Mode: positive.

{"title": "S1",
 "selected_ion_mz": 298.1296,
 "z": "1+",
 "peaks": {"120.081": [25, "C8H10N+"],"130.064": [14, "C9H8N+"],"131.057": 14,"132.074": 8,"140.068": 17,"144.078": 13,"149.032": 12,"156.092": 11,"157.075": 9,"166.085": 17,"198.092": [16, "C13H12NO+"],"216.102": [17, "C13H14NO2+ loss of CH6O4"],"217.117": 9,"234.114": [64, "C13H16NO3+ loss of CH2O2 + H2O"],"239.086": 10,"241.072": [9, "C11H13O6+ loss of C3H7N"],"252.123": [12, "C13H18NO4+ loss of CH2O2"],"262.109": [48, "C14H16NO4+ loss of 2 H2O"],"280.118": [100, "C14H18NO5+ loss of H2O"],"281.114": 14,"282.126": 11,"298.128": [10, "precursor"]}}
Annotation: C14H20NO6+; most likely C14H19NO6 as [M+H]+. No structure assigned. (p = 0.96). RT 0.6 min.
Chance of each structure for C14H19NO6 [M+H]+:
- O=C(O)C(Cc1ccccc1)NCC(=O)C(O)C(O)CO, p=22%
- O=CC(NC(Cc1ccccc1)C(=O)O)C(O)C(O)CO (in silico), p=10%
- O=C(O)C(Cc1ccccc1)NCC1(O)OCC(O)C1O, p=9%
- something else, p=59%

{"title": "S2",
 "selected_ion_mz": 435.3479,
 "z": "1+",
 "peaks": {"136.929": 11,"157.101": [13, "C12H13+"],"180.100": 10,"183.113": 13,"199.150": 15,"215.181": [14, "C16H23+"],"221.032": 10,"227.156": 14,"240.964": 11,"264.927": 11,"276.116": 10,"279.209": 14,"296.237": 11,"355.264": [12, "C24H35O2+ loss of C3H12O2"],"363.302": [15, "C27H39+ loss of H8O4"],"364.322": 13,"381.111": 12,"381.314": [59, "C27H41O+ loss of 3 H2O"],"382.318": 19,"383.319": 13,"399.327": [100, "C27H43O2+ loss of 2 H2O"],"433.278": 41}}
Annotation: Composition C27H47O4+; not identified further. (p = 0.91). RT 4.6 min.
Chance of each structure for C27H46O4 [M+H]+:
- 3beta,7beta-Dihydroxy-5beta-cholestan-26-oic acid, CC(CCCC(C)C1CCC2C3C(O)CC4CC(O)CCC4(C)C3CCC12C)C(=O)O, p=19%
- something else, p=81%

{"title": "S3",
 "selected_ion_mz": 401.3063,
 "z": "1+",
 "peaks": {"100.995": 9,"123.113": 8,"129.093": 10,"133.059": 14,"211.149": [15, "C16H19+"],"227.145": 12,"227.179": [9, "C17H23+"],"228.180": 14,"229.161": 9,"237.164": 12,"239.179": [19, "C18H23+"],"257.221": 9,"297.255": 10,"309.949": 9,"320.251": 8,"331.147": 8,"344.199": 8,"365.328": 10,"383.296": [100, "C26H39O2+ loss of H2O"],"384.302": 36,"384.337": 14,"399.328": 12}}
Annotation: Composition C26H41O3+; not identified further. (p = 0.97). RT 5.5 min.

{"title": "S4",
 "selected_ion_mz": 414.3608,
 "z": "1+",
 "peaks": {"85.030": [27, "C4H5O2+"],"86.096": [60, "C5H12N+"],"128.985": 8,"132.102": [69, "C6H14NO2+"],"133.105": 9,"136.074": 9,"155.007": 8,"165.970": 7,"241.222": 9,"248.258": 11,"261.964": 8,"265.225": 10,"265.953": 8,"294.126": 10,"312.857": 8,"313.146": 13,"349.967": 7,"377.353": 8,"396.349": [100, "C24H46NO3+ loss of H2O"],"397.355": 42,"398.341": 12,"412.343": 23}}
Annotation: Composition C24H48NO4+; not identified further. (p = 0.94). RT 6.4 min.

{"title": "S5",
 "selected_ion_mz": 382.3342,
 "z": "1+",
 "peaks": {"85.065": [5, "C5H9O+"],"86.030": 5,"95.069": 6,"95.087": [5, "C7H11+"],"109.104": 7,"118.047": 6,"118.086": [100, "C5H12NO2+"],"119.091": 12,"195.098": 5,"241.962": 5,"265.251": [13, "C18H33O+"],"276.275": 4,"281.230": 4,"289.143": 8,"304.112": 5,"304.852": 6,"316.240": 6,"336.327": [36, "C22H42NO+ loss of CH2O2"],"338.997": 5,"342.286": 5,"364.325": 6,"382.335": [44, "precursor"]}}
Annotation: C23H44NO3+; most likely C23H43NO3 as [M+H]+. No structure assigned. Likely class: Carboxylic acids and derivatives. (p = 0.95). RT 7.4 min.

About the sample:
Organism or sample type: Homo sapiens
Instrument: impact
Time: day 0
Extract: ethanol-water (9:1)
Clinical group: healthy
Material: feces
Method: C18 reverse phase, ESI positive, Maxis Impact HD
Title: Malawi Legume Study
